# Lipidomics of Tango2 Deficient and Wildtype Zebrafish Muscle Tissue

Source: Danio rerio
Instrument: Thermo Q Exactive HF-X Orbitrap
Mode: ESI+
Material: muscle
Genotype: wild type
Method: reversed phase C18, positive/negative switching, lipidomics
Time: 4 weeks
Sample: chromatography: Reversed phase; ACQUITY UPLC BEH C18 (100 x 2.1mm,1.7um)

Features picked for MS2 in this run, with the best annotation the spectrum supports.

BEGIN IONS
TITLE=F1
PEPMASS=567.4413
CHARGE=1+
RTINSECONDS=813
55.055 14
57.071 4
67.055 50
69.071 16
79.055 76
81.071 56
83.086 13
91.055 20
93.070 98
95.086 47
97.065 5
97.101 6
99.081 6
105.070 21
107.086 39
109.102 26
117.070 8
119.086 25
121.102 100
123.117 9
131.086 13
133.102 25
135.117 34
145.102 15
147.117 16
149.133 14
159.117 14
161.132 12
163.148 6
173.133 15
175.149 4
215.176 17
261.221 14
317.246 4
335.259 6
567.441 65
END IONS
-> Composition C37H59O4+; not identified further.
Fragment ions: 567.441 C37H59O4+ precursor; 335.259 C21H35O3+; 175.149 C13H19+; 173.133 C13H17+; 163.148 C12H19+; 161.132 C12H17+; 159.117 C12H15+; 149.133 C11H17+; 147.117 C11H15+; 145.102 C11H13+; 135.117 C10H15+; 133.102 C10H13+; 131.086 C10H11+; 123.117 C9H15+; 121.102 C9H13+; 119.086 C9H11+; 117.070 C9H9+; 109.102 C8H13+; 107.086 C8H11+; 105.070 C8H9+; 99.081 C6H11O+; 97.101 C7H13+; 97.065 C6H9O+; 95.086 C7H11+; 93.070 C7H9+; 91.055 C7H7+; 83.086 C6H11+; 81.071 C6H9+; 79.055 C6H7+; 69.071 C5H9+; 67.055 C5H7+; 57.071 C4H9+; 55.055 C4H7+

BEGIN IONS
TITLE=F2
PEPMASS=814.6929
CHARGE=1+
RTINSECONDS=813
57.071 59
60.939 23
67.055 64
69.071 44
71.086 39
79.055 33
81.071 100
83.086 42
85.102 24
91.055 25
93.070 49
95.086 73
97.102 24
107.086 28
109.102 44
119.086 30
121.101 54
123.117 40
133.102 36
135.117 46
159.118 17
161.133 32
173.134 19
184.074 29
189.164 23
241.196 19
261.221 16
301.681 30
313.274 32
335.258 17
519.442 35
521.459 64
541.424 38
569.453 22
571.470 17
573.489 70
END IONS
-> C51H92NO6+; most likely C51H88O6 as [M+NH4]+. No structure assigned. Class: Glycerolipids.
Fragment ions: 573.489 C37H65O4+; 521.459 C33H61O4+; 519.442 C33H59O4+; 335.258 C21H35O3+; 313.274 C19H37O3+; 241.196 C18H25+; 189.164 C14H21+; 184.074 C9H12O4+•; 173.134 C13H17+; 161.133 C12H17+; 159.118 C12H15+; 135.117 C10H15+; 133.102 C10H13+; 123.117 C9H15+; 121.101 C9H13+; 119.086 C9H11+; 109.102 C8H13+; 107.086 C8H11+; 97.102 C7H13+; 95.086 C7H11+; 93.070 C7H9+; 91.055 C7H7+; 85.102 C6H13+; 83.086 C6H11+; 81.071 C6H9+; 79.055 C6H7+; 71.086 C5H11+; 69.071 C5H9+; 67.055 C5H7+; 57.071 C4H9+

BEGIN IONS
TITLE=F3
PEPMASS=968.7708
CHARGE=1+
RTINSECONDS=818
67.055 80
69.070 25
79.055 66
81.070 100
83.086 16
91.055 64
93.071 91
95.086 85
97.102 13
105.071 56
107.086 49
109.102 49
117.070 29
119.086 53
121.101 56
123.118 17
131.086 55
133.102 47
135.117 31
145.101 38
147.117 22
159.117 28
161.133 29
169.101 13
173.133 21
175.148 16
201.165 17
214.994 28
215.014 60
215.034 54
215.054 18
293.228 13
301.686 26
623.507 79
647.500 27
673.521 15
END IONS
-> C63H102NO6+; most likely C63H98O6 as [M+NH4]+. No structure assigned. Class: Glycerolipids.
Fragment ions: 673.521 C45H69O4+; 623.507 C41H67O4+; 293.228 C22H29+; 201.165 C15H21+; 175.148 C13H19+; 173.133 C13H17+; 169.101 C13H13+; 161.133 C12H17+; 159.117 C12H15+; 147.117 C11H15+; 145.101 C11H13+; 135.117 C10H15+; 133.102 C10H13+; 131.086 C10H11+; 123.118 C9H15+; 121.101 C9H13+; 119.086 C9H11+; 117.070 C9H9+; 109.102 C8H13+; 107.086 C8H11+; 105.071 C8H9+; 97.102 C7H13+; 95.086 C7H11+; 93.071 C7H9+; 91.055 C7H7+; 83.086 C6H11+; 81.070 C6H9+; 79.055 C6H7+; 69.070 C5H9+; 67.055 C5H7+

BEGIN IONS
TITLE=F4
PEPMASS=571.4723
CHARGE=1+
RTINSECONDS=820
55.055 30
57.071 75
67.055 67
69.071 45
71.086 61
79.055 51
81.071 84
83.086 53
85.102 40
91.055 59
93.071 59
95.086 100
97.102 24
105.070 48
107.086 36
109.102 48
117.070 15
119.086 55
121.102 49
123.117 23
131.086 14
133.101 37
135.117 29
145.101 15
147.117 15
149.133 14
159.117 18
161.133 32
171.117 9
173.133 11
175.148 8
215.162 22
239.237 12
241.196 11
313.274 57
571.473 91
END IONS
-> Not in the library, but it fragments like DG 36:6 offset by -42.0106 = -C2H2O. Formula C37H62O4, [M+H]+. The formula is firmer than the structure.
Fragment ions: 571.473 C37H63O4+ precursor; 175.148 C13H19+; 173.133 C13H17+; 171.117 C13H15+; 161.133 C12H17+; 159.117 C12H15+; 149.133 C11H17+; 147.117 C11H15+; 145.101 C11H13+; 135.117 C10H15+; 133.101 C10H13+; 131.086 C10H11+; 123.117 C9H15+; 121.102 C9H13+; 119.086 C9H11+; 117.070 C9H9+; 109.102 C8H13+; 107.086 C8H11+; 105.070 C8H9+; 97.102 C7H13+; 95.086 C7H11+; 93.071 C7H9+; 91.055 C7H7+; 83.086 C6H11+; 81.071 C6H9+; 79.055 C6H7+; 71.086 C5H11+; 69.071 C5H9+; 67.055 C5H7+; 57.071 C4H9+; 55.055 C4H7+

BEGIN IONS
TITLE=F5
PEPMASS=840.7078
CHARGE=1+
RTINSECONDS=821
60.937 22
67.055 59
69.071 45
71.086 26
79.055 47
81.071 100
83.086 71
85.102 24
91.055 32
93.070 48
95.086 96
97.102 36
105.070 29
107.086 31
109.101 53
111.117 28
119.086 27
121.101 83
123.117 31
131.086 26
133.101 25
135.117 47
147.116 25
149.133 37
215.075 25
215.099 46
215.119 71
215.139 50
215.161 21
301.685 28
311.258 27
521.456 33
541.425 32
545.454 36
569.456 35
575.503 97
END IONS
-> [M+NH4]+ of TG 50:6, C53H90O6 (rule-based lipid annotation). Only the total of carbons and double bonds is known.
Fragment ions: 215.075 C16H9N+•; 149.133 C11H17+; 135.117 C10H15+; 133.101 C10H13+; 131.086 C10H11+; 123.117 C9H15+; 121.101 C9H13+; 119.086 C9H11+; 111.117 C8H15+; 109.101 C8H13+; 107.086 C8H11+; 105.070 C8H9+; 97.102 C7H13+; 95.086 C7H11+; 93.070 C7H9+; 91.055 C7H7+; 85.102 C6H13+; 83.086 C6H11+; 81.071 C6H9+; 79.055 C6H7+; 71.086 C5H11+; 69.071 C5H9+; 67.055 C5H7+

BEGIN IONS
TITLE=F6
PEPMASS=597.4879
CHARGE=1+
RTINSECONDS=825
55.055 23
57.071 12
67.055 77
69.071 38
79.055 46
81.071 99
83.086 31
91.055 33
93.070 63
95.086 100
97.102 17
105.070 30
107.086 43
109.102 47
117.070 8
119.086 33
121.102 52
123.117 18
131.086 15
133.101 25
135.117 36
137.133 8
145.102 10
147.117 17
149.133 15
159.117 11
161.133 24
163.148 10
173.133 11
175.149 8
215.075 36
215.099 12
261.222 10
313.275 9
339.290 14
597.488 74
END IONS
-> Composition C39H65O4+; not identified further. Class: Glycerolipids.
Fragment ions: 597.488 C39H65O4+ precursor; 339.290 C21H39O3+; 313.275 C19H37O3+; 261.222 C18H29O+; 175.149 C13H19+; 173.133 C13H17+; 163.148 C12H19+; 161.133 C12H17+; 159.117 C12H15+; 149.133 C11H17+; 147.117 C11H15+; 145.102 C11H13+; 137.133 C10H17+; 135.117 C10H15+; 133.101 C10H13+; 131.086 C10H11+; 123.117 C9H15+; 121.102 C9H13+; 119.086 C9H11+; 117.070 C9H9+; 109.102 C8H13+; 107.086 C8H11+; 105.070 C8H9+; 97.102 C7H13+; 95.086 C7H11+; 93.070 C7H9+; 91.055 C7H7+; 83.086 C6H11+; 81.071 C6H9+; 79.055 C6H7+; 69.071 C5H9+; 67.055 C5H7+; 57.071 C4H9+; 55.055 C4H7+

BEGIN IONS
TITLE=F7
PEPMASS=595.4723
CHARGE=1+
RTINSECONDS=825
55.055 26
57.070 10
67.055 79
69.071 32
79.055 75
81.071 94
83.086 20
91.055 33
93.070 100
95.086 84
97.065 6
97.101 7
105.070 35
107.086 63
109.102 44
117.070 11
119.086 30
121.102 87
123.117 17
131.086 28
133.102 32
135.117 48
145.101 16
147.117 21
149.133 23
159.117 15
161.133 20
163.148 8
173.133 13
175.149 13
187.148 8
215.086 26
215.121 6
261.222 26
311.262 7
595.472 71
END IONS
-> Composition C39H63O4+; not identified further.
Fragment ions: 595.472 C39H63O4+ precursor; 261.222 C18H29O+; 215.086 C17H11+; 187.148 C14H19+; 175.149 C13H19+; 173.133 C13H17+; 163.148 C12H19+; 161.133 C12H17+; 159.117 C12H15+; 149.133 C11H17+; 147.117 C11H15+; 145.101 C11H13+; 135.117 C10H15+; 133.102 C10H13+; 131.086 C10H11+; 123.117 C9H15+; 121.102 C9H13+; 119.086 C9H11+; 117.070 C9H9+; 109.102 C8H13+; 107.086 C8H11+; 105.070 C8H9+; 97.101 C7H13+; 97.065 C6H9O+; 95.086 C7H11+; 93.070 C7H9+; 91.055 C7H7+; 83.086 C6H11+; 81.071 C6H9+; 79.055 C6H7+; 69.071 C5H9+; 67.055 C5H7+; 57.070 C4H9+; 55.055 C4H7+

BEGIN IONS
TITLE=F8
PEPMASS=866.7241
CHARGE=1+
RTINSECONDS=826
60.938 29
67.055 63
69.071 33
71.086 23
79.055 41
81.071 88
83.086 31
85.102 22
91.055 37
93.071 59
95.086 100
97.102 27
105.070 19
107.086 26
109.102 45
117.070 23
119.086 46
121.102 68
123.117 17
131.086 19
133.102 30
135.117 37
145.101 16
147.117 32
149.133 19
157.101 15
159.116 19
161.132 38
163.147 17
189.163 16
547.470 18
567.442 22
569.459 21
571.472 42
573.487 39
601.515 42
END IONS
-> Tentative composition C55H96NO6+.
Fragment ions: 569.459 C37H61O4+; 567.442 C37H59O4+; 149.133 C11H17+; 147.117 C11H15+; 145.101 C11H13+; 135.117 C10H15+; 133.102 C10H13+; 131.086 C10H11+; 123.117 C9H15+; 121.102 C9H13+; 119.086 C9H11+; 117.070 C9H9+; 109.102 C8H13+; 107.086 C8H11+; 105.070 C8H9+; 97.102 C7H13+; 95.086 C7H11+; 93.071 C7H9+; 91.055 C7H7+; 85.102 C6H13+; 83.086 C6H11+; 81.071 C6H9+; 79.055 C6H7+; 71.086 C5H11+; 69.071 C5H9+; 67.055 C5H7+

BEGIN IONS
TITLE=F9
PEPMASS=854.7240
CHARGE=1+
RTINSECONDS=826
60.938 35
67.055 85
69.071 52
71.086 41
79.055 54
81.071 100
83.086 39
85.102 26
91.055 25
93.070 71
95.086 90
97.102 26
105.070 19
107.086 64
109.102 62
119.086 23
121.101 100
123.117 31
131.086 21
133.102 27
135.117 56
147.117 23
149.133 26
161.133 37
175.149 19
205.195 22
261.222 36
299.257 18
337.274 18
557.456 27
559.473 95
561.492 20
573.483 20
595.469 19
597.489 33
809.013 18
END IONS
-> Composition C54H96NO6+; not identified further.
Fragment ions: 597.489 C39H65O4+; 561.492 C39H63NO+•; 559.473 C36H63O4+; 261.222 C18H29O+; 175.149 C13H19+; 161.133 C12H17+; 149.133 C11H17+; 147.117 C11H15+; 135.117 C10H15+; 133.102 C10H13+; 131.086 C10H11+; 123.117 C9H15+; 121.101 C9H13+; 119.086 C9H11+; 109.102 C8H13+; 107.086 C8H11+; 105.070 C8H9+; 97.102 C7H13+; 95.086 C7H11+; 93.070 C7H9+; 91.055 C7H7+; 85.102 C6H13+; 83.086 C6H11+; 81.071 C6H9+; 79.055 C6H7+; 71.086 C5H11+; 69.071 C5H9+; 67.055 C5H7+

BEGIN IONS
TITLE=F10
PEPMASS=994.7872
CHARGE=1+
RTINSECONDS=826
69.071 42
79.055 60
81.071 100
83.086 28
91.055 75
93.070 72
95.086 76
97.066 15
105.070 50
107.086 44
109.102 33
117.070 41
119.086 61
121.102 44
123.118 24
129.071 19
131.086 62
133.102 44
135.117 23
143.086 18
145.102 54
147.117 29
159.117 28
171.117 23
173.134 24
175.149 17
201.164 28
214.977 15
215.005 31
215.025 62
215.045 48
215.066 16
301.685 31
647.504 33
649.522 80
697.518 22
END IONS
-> [M+NH4]+ of TG 62:13, C65H100O6 (rule-based lipid annotation).
Fragment ions: 649.522 C43H69O4+; 647.504 C43H67O4+; 201.164 C15H21+; 175.149 C13H19+; 173.134 C13H17+; 171.117 C13H15+; 159.117 C12H15+; 147.117 C11H15+; 145.102 C11H13+; 143.086 C11H11+; 135.117 C10H15+; 133.102 C10H13+; 131.086 C10H11+; 129.071 C10H9+; 123.118 C9H15+; 121.102 C9H13+; 119.086 C9H11+; 117.070 C9H9+; 109.102 C8H13+; 107.086 C8H11+; 105.070 C8H9+; 97.066 C6H9O+; 95.086 C7H11+; 93.070 C7H9+; 91.055 C7H7+; 83.086 C6H11+; 81.071 C6H9+; 79.055 C6H7+; 69.071 C5H9+

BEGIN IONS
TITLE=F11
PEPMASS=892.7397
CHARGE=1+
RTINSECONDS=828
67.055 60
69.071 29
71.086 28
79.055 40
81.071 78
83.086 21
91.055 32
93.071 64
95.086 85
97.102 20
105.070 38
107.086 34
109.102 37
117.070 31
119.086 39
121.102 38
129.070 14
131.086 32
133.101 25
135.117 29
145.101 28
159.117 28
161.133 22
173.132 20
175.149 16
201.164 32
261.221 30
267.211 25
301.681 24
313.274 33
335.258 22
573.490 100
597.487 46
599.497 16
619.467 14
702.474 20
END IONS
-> C57H98NO6+; most likely C57H94O6 as [M+NH4]+. No structure assigned. Class: Glycerolipids.
Fragment ions: 573.490 C37H65O4+; 267.211 C20H27+; 201.164 C15H21+; 175.149 C13H19+; 173.132 C13H17+; 161.133 C12H17+; 159.117 C12H15+; 145.101 C11H13+; 135.117 C10H15+; 133.101 C10H13+; 131.086 C10H11+; 129.070 C10H9+; 121.102 C9H13+; 119.086 C9H11+; 117.070 C9H9+; 109.102 C8H13+; 107.086 C8H11+; 105.070 C8H9+; 97.102 C7H13+; 95.086 C7H11+; 93.071 C7H9+; 91.055 C7H7+; 83.086 C6H11+; 81.071 C6H9+; 79.055 C6H7+; 71.086 C5H11+; 69.071 C5H9+; 67.055 C5H7+

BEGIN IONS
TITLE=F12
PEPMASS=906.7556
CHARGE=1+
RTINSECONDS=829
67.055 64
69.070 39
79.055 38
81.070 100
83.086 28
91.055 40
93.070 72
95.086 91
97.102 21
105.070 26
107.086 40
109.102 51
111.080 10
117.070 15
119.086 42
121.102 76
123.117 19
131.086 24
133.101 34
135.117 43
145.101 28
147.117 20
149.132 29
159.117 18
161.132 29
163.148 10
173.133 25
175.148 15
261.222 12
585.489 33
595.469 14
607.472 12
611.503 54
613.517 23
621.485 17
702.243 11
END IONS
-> C58H100NO6+; most likely C58H96O6 as [M+NH4]+. No structure assigned. Class: Glycerolipids.
Fragment ions: 585.489 C38H65O4+; 261.222 C18H29O+; 175.148 C13H19+; 173.133 C13H17+; 163.148 C12H19+; 161.132 C12H17+; 159.117 C12H15+; 149.132 C11H17+; 147.117 C11H15+; 145.101 C11H13+; 135.117 C10H15+; 133.101 C10H13+; 131.086 C10H11+; 123.117 C9H15+; 121.102 C9H13+; 119.086 C9H11+; 117.070 C9H9+; 111.080 C7H11O+; 109.102 C8H13+; 107.086 C8H11+; 105.070 C8H9+; 97.102 C7H13+; 95.086 C7H11+; 93.070 C7H9+; 91.055 C7H7+; 83.086 C6H11+; 81.070 C6H9+; 79.055 C6H7+; 69.070 C5H9+; 67.055 C5H7+

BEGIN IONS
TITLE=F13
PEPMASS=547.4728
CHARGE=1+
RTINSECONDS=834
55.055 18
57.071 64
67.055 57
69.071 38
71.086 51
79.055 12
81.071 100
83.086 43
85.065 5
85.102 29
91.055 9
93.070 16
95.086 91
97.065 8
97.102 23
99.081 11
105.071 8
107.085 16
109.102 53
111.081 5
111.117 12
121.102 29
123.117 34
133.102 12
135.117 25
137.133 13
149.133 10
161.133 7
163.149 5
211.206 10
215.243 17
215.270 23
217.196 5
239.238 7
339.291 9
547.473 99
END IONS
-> Composition C35H63O4+; not identified further.
Fragment ions: 547.473 C35H63O4+ precursor; 339.291 C21H39O3+; 239.238 C16H31O+; 217.196 C16H25+; 211.206 C14H27O+; 163.149 C12H19+; 161.133 C12H17+; 149.133 C11H17+; 137.133 C10H17+; 135.117 C10H15+; 133.102 C10H13+; 123.117 C9H15+; 121.102 C9H13+; 111.117 C8H15+; 111.081 C7H11O+; 109.102 C8H13+; 107.085 C8H11+; 105.071 C8H9+; 99.081 C6H11O+; 97.102 C7H13+; 97.065 C6H9O+; 95.086 C7H11+; 93.070 C7H9+; 91.055 C7H7+; 85.102 C6H13+; 85.065 C5H9O+; 83.086 C6H11+; 81.071 C6H9+; 79.055 C6H7+; 71.086 C5H11+; 69.071 C5H9+; 67.055 C5H7+; 57.071 C4H9+; 55.055 C4H7+

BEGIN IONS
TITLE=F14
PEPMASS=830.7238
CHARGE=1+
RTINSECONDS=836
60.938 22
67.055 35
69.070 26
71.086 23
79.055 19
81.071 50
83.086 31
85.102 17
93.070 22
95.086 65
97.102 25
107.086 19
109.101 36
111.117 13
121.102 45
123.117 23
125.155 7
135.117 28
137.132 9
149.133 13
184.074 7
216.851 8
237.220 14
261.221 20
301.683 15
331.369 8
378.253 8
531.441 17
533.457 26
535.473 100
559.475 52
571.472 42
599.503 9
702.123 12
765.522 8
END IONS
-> triacylglycerol; TG 49:4; C52H92O6; [M+NH4]+.
Fragment ions: 559.475 C36H63O4+; 535.473 C34H63O4+; 149.133 C11H17+; 137.132 C10H17+; 135.117 C10H15+; 123.117 C9H15+; 121.102 C9H13+; 111.117 C8H15+; 109.101 C8H13+; 107.086 C8H11+; 97.102 C7H13+; 95.086 C7H11+; 93.070 C7H9+; 85.102 C6H13+; 83.086 C6H11+; 81.071 C6H9+; 79.055 C6H7+; 71.086 C5H11+; 69.070 C5H9+; 67.055 C5H7+

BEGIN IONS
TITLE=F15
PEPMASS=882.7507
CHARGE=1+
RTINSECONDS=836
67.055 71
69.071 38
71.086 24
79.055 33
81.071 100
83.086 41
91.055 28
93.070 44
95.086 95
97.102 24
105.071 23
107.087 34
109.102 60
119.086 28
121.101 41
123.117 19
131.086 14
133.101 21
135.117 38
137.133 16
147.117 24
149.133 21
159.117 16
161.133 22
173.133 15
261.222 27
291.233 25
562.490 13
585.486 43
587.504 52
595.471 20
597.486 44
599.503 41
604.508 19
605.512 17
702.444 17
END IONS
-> C56H100NO6+; most likely C56H96O6 as [M+NH4]+. No structure assigned. Class: Glycerolipids.
Fragment ions: 604.508 C38H68O5+•; 291.233 C19H31O2+; 261.222 C18H29O+; 173.133 C13H17+; 161.133 C12H17+; 159.117 C12H15+; 149.133 C11H17+; 147.117 C11H15+; 137.133 C10H17+; 135.117 C10H15+; 133.101 C10H13+; 131.086 C10H11+; 123.117 C9H15+; 121.101 C9H13+; 119.086 C9H11+; 109.102 C8H13+; 107.087 C8H11+; 105.071 C8H9+; 97.102 C7H13+; 95.086 C7H11+; 93.070 C7H9+; 91.055 C7H7+; 83.086 C6H11+; 81.071 C6H9+; 79.055 C6H7+; 71.086 C5H11+; 69.071 C5H9+; 67.055 C5H7+

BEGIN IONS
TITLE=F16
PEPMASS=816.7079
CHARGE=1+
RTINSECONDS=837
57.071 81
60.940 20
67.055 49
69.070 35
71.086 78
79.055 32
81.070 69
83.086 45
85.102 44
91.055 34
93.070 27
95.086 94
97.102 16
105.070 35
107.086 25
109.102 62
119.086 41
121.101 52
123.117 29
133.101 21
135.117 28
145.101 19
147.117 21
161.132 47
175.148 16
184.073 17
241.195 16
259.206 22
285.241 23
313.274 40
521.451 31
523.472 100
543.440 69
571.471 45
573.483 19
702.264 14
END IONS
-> [M+NH4]+ of TG 48:4, C51H90O6 (rule-based lipid annotation).
Fragment ions: 313.274 C19H37O3+; 259.206 C18H27O+; 161.132 C12H17+; 147.117 C11H15+; 145.101 C11H13+; 135.117 C10H15+; 133.101 C10H13+; 123.117 C9H15+; 121.101 C9H13+; 119.086 C9H11+; 109.102 C8H13+; 107.086 C8H11+; 105.070 C8H9+; 97.102 C7H13+; 95.086 C7H11+; 93.070 C7H9+; 91.055 C7H7+; 85.102 C6H13+; 83.086 C6H11+; 81.070 C6H9+; 79.055 C6H7+; 71.086 C5H11+; 69.070 C5H9+; 67.055 C5H7+; 57.071 C4H9+

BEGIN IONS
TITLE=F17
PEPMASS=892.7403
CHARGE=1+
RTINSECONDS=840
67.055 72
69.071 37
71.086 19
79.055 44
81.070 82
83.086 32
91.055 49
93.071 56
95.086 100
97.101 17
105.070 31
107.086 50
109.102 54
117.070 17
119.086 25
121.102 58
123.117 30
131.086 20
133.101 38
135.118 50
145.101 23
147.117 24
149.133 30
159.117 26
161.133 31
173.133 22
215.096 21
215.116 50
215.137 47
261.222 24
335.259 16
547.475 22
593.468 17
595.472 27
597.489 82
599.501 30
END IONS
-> Composition C57H98NO6+; not identified further. Class: Glycerolipids.
Fragment ions: 597.489 C39H65O4+; 593.468 C35H63NO6+•; 547.475 C35H63O4+; 335.259 C21H35O3+; 261.222 C18H29O+; 215.096 C13H13NO2+•; 173.133 C13H17+; 161.133 C12H17+; 159.117 C12H15+; 149.133 C11H17+; 147.117 C11H15+; 145.101 C11H13+; 135.118 C10H15+; 133.101 C10H13+; 131.086 C10H11+; 123.117 C9H15+; 121.102 C9H13+; 119.086 C9H11+; 117.070 C9H9+; 109.102 C8H13+; 107.086 C8H11+; 105.070 C8H9+; 97.101 C7H13+; 95.086 C7H11+; 93.071 C7H9+; 91.055 C7H7+; 83.086 C6H11+; 81.070 C6H9+; 79.055 C6H7+; 71.086 C5H11+; 69.071 C5H9+; 67.055 C5H7+

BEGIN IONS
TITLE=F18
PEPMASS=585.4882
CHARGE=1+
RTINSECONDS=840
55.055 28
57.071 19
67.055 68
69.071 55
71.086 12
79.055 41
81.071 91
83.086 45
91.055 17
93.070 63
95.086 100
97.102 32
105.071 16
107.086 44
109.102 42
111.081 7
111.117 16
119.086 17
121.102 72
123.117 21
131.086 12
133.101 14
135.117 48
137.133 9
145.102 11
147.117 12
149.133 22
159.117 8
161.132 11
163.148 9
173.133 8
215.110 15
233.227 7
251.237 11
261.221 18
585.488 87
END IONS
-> Composition C38H65O4+; not identified further. Class: Glycerolipids.
Fragment ions: 585.488 C38H65O4+ precursor; 233.227 C17H29+; 173.133 C13H17+; 163.148 C12H19+; 161.132 C12H17+; 159.117 C12H15+; 149.133 C11H17+; 147.117 C11H15+; 145.102 C11H13+; 137.133 C10H17+; 135.117 C10H15+; 133.101 C10H13+; 131.086 C10H11+; 123.117 C9H15+; 121.102 C9H13+; 119.086 C9H11+; 111.117 C8H15+; 111.081 C7H11O+; 109.102 C8H13+; 107.086 C8H11+; 105.071 C8H9+; 97.102 C7H13+; 95.086 C7H11+; 93.070 C7H9+; 91.055 C7H7+; 83.086 C6H11+; 81.071 C6H9+; 79.055 C6H7+; 71.086 C5H11+; 69.071 C5H9+; 67.055 C5H7+; 57.071 C4H9+; 55.055 C4H7+
